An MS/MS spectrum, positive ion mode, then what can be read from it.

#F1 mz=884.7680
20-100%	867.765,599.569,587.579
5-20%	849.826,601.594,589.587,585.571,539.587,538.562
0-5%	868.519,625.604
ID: Ion formula C56H102NO6+; adduct and structure open. Class: Glycerolipids. Estimated probability 0.92. Retention time: 69.3 min.
Assigned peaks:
867.765 C56H101NO5+•
601.594 C41H77O2+
587.579 C40H75O2+

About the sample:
Sample origin: Mus musculus
Instrument: LTQ Orbitrap Velos
Preparation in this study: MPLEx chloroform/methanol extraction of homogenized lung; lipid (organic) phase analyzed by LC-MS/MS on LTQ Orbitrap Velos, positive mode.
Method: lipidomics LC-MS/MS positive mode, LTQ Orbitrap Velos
Material: lung
Time: 7 days
Study: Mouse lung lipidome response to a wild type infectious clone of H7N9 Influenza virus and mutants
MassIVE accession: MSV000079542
